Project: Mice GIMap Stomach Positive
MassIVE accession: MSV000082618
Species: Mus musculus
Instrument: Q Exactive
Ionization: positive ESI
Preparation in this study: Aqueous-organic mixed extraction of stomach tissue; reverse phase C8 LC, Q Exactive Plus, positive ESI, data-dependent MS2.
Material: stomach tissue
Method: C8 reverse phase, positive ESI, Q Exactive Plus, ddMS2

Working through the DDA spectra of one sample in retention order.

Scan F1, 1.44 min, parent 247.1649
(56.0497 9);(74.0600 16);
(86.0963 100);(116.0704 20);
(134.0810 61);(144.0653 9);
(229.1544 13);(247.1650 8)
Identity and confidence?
C11H23N2O4+; most likely C11H22N2O4 as [M+H]+. No structure assigned. (p = 1.00).
Peaks:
m/z 247.1650 C11H23N2O4+ precursor
m/z 229.1544 C11H21N2O3+ loss of H2O
m/z 144.0653 C6H10NO3+
m/z 134.0810 C5H12NO3+
m/z 116.0704 C5H10NO2+
m/z 86.0963 C5H12N+
m/z 74.0600 C3H8NO+
m/z 56.0497 C3H6N+
Structure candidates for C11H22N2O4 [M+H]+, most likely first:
CCC(C)C(N)C(=O)NC(C(=O)OC)C(C)O (in silico), p=10%
other, p=90%

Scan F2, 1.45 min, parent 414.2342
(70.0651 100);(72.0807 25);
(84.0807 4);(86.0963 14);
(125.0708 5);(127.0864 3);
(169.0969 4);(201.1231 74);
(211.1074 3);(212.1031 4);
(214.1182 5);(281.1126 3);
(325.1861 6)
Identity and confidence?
C18H32N5O6+; most likely C18H31N5O6 as [M+H]+. No structure assigned. (p = 0.72).
Peaks:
m/z 325.1861 C15H25N4O4+ loss of C3H7NO2
m/z 214.1182 C9H16N3O3+
m/z 212.1031 C9H14N3O3+
m/z 201.1231 C9H17N2O3+
m/z 169.0969 C8H13N2O2+
m/z 125.0708 C6H9N2O+
m/z 86.0963 C5H12N+
m/z 72.0807 C4H10N+
m/z 70.0651 C4H8N+

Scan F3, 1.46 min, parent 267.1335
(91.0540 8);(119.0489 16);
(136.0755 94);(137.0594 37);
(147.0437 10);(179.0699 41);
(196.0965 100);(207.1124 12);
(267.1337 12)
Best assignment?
The ion is C13H19N2O4+. (p = 0.94).
Peaks:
m/z 267.1337 C13H19N2O4+ precursor
m/z 207.1124 C11H15N2O2+ loss of C2H4O2
m/z 196.0965 C10H14NO3+ loss of C3H5NO
m/z 179.0699 C10H11O3+ loss of C3H8N2O
m/z 147.0437 C9H7O2+
m/z 137.0594 C8H9O2+
m/z 136.0755 C8H10NO+
m/z 119.0489 C8H7O+
m/z 91.0540 C7H7+

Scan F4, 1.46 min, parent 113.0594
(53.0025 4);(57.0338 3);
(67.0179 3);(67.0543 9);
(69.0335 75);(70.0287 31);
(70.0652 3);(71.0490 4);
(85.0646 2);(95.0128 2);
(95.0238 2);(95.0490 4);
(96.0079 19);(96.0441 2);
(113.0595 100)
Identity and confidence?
The ion is C6H9O2+. (p = 1.00).
Peaks:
m/z 113.0595 C6H9O2+ precursor
m/z 95.0490 C6H7O+ loss of H2O
m/z 71.0490 C4H7O+ loss of C2H2O
m/z 69.0335 C4H5O+ loss of C2H4O
m/z 67.0543 C5H7+ loss of CH2O2
m/z 53.0025 C3HO+ loss of C3H8O
Structure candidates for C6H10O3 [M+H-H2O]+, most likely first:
(Hydroxyethyl)methacrylate, C=C(C)C(=O)OCCO, p=30%
other, p=70%

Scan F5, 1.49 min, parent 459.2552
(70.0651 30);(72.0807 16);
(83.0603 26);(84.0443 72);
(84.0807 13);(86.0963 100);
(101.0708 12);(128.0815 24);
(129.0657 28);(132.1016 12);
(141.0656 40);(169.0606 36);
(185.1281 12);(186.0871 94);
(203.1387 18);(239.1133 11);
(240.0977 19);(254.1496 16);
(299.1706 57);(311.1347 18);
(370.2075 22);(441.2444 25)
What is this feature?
C19H35N6O7+; most likely C19H34N6O7 as [M+H]+. No structure assigned. (p = 0.96).
Peaks:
m/z 441.2444 C19H33N6O6+ loss of H2O
m/z 370.2075 C16H28N5O5+ loss of C3H7NO2
m/z 311.1347 C13H19N4O5+
m/z 299.1706 C13H23N4O4+
m/z 254.1496 C12H20N3O3+
m/z 240.0977 C10H14N3O4+
m/z 239.1133 C10H15N4O3+
m/z 203.1387 C9H19N2O3+
m/z 186.0871 C7H12N3O3+
m/z 185.1281 C9H17N2O2+
m/z 169.0606 C7H9N2O3+
m/z 141.0656 C6H9N2O2+
m/z 132.1016 C6H14NO2+
m/z 129.0657 C5H9N2O2+
m/z 128.0815 C5H10N3O+
m/z 101.0708 C4H9N2O+
m/z 86.0963 C5H12N+
m/z 84.0807 C5H10N+
m/z 84.0443 C4H6NO+
m/z 83.0603 C4H7N2+
m/z 72.0807 C4H10N+
m/z 70.0651 C4H8N+
Structure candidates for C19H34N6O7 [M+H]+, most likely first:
CC(C)CC(NC(=O)C(CC(N)=O)NC(=O)C(C)N)C(=O)NC(C)C(=O)NC(C)C(=O)O (in silico), p=16%
other, p=84%

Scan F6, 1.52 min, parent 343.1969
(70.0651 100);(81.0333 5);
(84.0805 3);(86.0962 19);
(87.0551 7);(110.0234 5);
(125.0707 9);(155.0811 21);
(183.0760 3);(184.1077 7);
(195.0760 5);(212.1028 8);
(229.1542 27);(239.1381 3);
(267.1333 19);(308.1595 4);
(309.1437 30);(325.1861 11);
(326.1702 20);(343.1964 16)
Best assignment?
C15H27N4O5+; most likely C15H26N4O5 as [M+H]+. No structure assigned. (p = 0.95).
Peaks:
m/z 343.1964 C15H27N4O5+ precursor
m/z 326.1702 C15H24N3O5+ loss of NH3
m/z 325.1861 C15H25N4O4+ loss of H2O
m/z 267.1333 C13H19N2O4+ loss of C2H8N2O
m/z 229.1542 C11H21N2O3+
m/z 212.1028 C9H14N3O3+
m/z 195.0760 C9H11N2O3+
m/z 184.1077 C8H14N3O2+
m/z 155.0811 C7H11N2O2+
m/z 125.0707 C6H9N2O+
m/z 110.0234 C5H4NO2+
m/z 87.0551 C3H7N2O+
m/z 86.0962 C5H12N+
m/z 81.0333 C5H5O+
m/z 70.0651 C4H8N+
Structure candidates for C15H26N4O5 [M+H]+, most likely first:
Asn-Ile-Pro, CCC(C)C(NC(=O)C(N)CC(N)=O)C(=O)N1CCCC1C(=O)O, p=12%
Asn-Leu-Pro, CC(C)CC(NC(=O)C(N)CC(N)=O)C(=O)N1CCCC1C(=O)O, p=5%
other, p=83%

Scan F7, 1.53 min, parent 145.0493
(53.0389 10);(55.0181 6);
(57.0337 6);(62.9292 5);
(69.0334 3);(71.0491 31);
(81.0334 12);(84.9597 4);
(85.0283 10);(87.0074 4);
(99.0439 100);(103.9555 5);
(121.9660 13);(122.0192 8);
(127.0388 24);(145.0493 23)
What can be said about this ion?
The ion is C6H9O4+. (p = 1.00).
Peaks:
m/z 145.0493 C6H9O4+ precursor
m/z 127.0388 C6H7O3+ loss of H2O
m/z 99.0439 C5H7O2+ loss of CH2O2
m/z 85.0283 C4H5O2+ loss of C2H4O2
m/z 81.0334 C5H5O+ loss of CH2O2 + H2O
m/z 71.0491 C4H7O+ loss of C2H2O3
m/z 57.0337 C3H5O+ loss of C3H4O3
m/z 55.0181 C3H3O+ loss of C3H6O3
m/z 53.0389 C4H5+ loss of C2H4O4

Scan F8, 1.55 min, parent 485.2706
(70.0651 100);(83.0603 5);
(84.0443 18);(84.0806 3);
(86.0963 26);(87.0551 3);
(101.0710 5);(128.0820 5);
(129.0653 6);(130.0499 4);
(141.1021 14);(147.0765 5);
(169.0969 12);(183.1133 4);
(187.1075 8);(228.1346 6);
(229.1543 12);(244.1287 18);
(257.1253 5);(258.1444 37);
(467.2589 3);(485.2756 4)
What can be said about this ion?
C21H37N6O7+; most likely C21H36N6O7 as [M+H]+. No structure assigned. (p = 0.94).
Peaks:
m/z 485.2756 C21H37N6O7+ precursor
m/z 258.1444 C11H20N3O4+
m/z 244.1287 C10H18N3O4+
m/z 229.1543 C11H21N2O3+
m/z 228.1346 C10H18N3O3+
m/z 187.1075 C8H15N2O3+
m/z 183.1133 C9H15N2O2+
m/z 169.0969 C8H13N2O2+
m/z 147.0765 C5H11N2O3+
m/z 141.1021 C7H13N2O+
m/z 130.0499 C5H8NO3+
m/z 129.0653 C5H9N2O2+
m/z 128.0820 C5H10N3O+
m/z 101.0710 C4H9N2O+
m/z 86.0963 C5H12N+
m/z 84.0443 C4H6NO+
m/z 83.0603 C4H7N2+
m/z 70.0651 C4H8N+
Structure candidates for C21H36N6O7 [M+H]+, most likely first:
CCC(C)C(NC(=O)C1CCCN1C(=O)C(CCC(N)=O)NC(=O)C(N)CCC(N)=O)C(=O)O (in silico), p=11%
CC(C)CC(NC(=O)C1CCCN1C(=O)C(CCC(N)=O)NC(=O)C(N)CCC(N)=O)C(=O)O (in silico), p=6%
other, p=83%
